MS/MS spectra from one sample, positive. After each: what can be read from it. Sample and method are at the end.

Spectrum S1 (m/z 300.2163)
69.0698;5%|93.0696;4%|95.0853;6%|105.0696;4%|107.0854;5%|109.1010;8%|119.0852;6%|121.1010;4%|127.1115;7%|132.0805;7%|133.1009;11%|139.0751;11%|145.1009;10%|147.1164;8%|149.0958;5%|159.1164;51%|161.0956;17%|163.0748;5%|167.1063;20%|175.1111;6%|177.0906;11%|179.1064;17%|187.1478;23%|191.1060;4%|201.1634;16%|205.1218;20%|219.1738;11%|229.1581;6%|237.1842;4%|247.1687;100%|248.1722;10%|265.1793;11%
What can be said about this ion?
C16H30NO4+; most likely C16H26O4 as [M+NH4]+. No structure assigned. tR 248 s.
Ranked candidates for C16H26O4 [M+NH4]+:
  CC12CCC3C(C)(C)C(O)CC(O)C3(C)C1CC(=O)O2 (0.11)
  CC12CC(O)C3C(C)(C)C(O)CCC3(C)C1CC(=O)O2 (0.06)
  none of these (0.83)

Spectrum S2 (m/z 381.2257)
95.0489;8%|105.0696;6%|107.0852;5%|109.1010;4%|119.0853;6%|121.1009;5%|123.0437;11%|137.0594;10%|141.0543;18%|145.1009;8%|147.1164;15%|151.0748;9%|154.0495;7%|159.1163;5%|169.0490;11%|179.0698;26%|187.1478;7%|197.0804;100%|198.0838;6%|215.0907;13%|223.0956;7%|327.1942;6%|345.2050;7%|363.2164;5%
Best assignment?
The ion is C21H33O6+. tR 247 s.

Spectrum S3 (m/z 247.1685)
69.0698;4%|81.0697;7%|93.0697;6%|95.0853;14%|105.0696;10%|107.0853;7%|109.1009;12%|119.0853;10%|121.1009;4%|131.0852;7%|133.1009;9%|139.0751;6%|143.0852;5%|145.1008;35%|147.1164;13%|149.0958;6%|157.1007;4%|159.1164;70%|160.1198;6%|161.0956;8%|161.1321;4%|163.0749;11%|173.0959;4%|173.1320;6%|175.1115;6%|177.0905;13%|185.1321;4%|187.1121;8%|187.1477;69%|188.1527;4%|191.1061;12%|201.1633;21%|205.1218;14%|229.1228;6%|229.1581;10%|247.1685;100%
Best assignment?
The ion is C16H23O2+. tR 248 s.

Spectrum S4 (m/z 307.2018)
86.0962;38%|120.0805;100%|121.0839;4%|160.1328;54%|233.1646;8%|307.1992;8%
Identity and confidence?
C17H27N2O3+; most likely C17H26N2O3 as [M+H]+. No structure assigned. Likely class: Carboxylic acids and derivatives. tR 244 s.
Ranked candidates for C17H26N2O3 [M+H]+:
  CCOC(=O)C(CC(C)C)NC(=O)C(N)Cc1ccccc1 (in silico) (0.20)
  none of these (0.80)

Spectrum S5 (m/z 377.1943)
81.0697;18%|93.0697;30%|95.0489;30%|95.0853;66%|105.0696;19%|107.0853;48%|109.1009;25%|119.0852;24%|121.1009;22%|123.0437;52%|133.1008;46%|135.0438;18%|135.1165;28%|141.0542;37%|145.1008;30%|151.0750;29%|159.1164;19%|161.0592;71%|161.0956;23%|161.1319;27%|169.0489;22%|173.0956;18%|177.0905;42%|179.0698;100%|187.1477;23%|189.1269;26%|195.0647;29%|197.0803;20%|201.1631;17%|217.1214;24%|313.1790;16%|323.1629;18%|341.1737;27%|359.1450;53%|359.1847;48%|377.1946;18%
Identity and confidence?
Tentative composition C21H29O6+. tR 249 s.

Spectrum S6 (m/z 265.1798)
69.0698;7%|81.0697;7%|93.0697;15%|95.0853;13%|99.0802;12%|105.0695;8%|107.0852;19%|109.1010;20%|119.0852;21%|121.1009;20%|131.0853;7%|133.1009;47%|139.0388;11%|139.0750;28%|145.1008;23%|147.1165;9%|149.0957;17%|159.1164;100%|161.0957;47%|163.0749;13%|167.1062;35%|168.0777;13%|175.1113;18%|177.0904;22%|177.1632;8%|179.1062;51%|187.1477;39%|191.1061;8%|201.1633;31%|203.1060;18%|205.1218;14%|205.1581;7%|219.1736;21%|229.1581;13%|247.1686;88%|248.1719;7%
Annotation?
The ion is C16H25O3+. tR 248 s.

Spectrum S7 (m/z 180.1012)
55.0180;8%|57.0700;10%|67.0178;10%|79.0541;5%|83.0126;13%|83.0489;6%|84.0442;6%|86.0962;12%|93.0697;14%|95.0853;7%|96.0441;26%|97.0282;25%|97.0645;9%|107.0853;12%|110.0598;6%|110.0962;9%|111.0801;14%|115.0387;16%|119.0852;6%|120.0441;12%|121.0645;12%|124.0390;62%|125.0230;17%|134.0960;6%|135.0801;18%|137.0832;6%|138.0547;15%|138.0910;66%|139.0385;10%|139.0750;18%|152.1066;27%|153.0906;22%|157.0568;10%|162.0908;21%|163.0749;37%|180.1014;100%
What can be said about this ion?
Tentative composition C10H14NO2+. tR 245 s.

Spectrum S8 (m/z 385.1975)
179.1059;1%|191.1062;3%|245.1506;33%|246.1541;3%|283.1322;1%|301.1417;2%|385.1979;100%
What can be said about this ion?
C21H30NaO5+; most likely C21H30O5 as [M+Na]+. No structure assigned. tR 244 s.

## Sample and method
Organism or sample type: Alternaria
Mass spectrometer: Q Exactive
Preparation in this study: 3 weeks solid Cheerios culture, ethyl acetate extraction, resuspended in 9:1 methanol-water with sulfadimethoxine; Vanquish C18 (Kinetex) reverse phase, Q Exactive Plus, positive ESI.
Run details: method: C18 reverse phase, positive ESI, Q Exactive; extract: ethyl acetate; time: 3 weeks; material: fungal culture extract
Title: Chemical and Genetic Fungal Diversity
Repository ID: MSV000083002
